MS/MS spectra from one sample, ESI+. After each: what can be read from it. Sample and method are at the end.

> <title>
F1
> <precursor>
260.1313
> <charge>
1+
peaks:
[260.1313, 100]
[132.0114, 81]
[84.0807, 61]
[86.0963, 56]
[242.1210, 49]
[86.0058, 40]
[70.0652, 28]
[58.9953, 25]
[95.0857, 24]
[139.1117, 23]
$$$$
Ion formula probably C12H22NO3S+. Estimated probability 0.74. Retention time: 2.5 min.
Fragment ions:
- 260.1313 = C12H22NO3S+ (precursor)
- 242.1210 = C12H20NO2S+ loss of H2O
- 139.1117 = C9H15O+ loss of C3H7NO2S
- 132.0114 = C4H6NO2S+ loss of C8H16O
- 95.0857 = C7H11+ loss of C5H11NO3S
- 86.0963 = C5H12N+ loss of C7H10O3S
- 86.0058 = C3H4NS+ loss of C9H18O3
- 84.0807 = C5H10N+ loss of C7H12O3S
- 70.0652 = C4H8N+ loss of C8H14O3S
- 58.9953 = C2H3S+

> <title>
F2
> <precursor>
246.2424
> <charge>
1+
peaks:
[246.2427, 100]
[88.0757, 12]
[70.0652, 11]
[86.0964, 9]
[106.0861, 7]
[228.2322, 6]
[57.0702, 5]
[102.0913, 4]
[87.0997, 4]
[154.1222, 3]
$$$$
Ion formula C14H32NO2+; adduct and structure open. Class: Fatty Acyls. Estimated probability 1.00. Retention time: 2.6 min.
Fragment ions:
- 246.2427 = C14H32NO2+ (precursor)
- 228.2322 = C14H30NO+ loss of H2O
- 57.0702 = C4H9+ loss of C10H23NO2

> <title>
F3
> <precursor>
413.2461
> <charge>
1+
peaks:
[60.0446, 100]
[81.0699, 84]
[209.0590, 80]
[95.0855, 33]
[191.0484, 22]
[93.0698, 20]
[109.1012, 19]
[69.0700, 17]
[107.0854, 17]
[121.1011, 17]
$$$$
Ion C21H37N2O4S+, likely [M+H]+ of C21H36N2O4S; structure open. Estimated probability 0.93. Retention time: 2.7 min.
Fragment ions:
- 121.1011 = C9H13+
- 109.1012 = C8H13+
- 107.0854 = C8H11+
- 95.0855 = C7H11+
- 93.0698 = C7H9+
- 81.0699 = C6H9+
- 69.0700 = C5H9+
- 60.0446 = C2H6NO+
Structure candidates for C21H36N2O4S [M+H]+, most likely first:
- CC(C)=CCCC(C)=CCCC(C)=CCSCC(NC(=O)C(N)CO)C(=O)O (in silico), p=0.21
- none of these, p=0.79

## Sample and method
Species: Mus musculus
Mass spectrometer: Q Exactive
Preparation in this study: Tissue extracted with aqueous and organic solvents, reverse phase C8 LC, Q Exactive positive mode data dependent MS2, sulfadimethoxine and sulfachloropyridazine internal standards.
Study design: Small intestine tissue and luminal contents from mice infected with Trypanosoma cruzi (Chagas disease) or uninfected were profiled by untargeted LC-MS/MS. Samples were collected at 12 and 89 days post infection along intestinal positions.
Sample: distance from anus: 25 cm; time: 12 days post infection; health: healthy; material: small intestine tissue; setting: jejunum; treatment: uninfected control; method: C8 reverse phase, positive mode, Q Exactive ddMS2
Data set: Mice GIMap Small-Intestine Positive
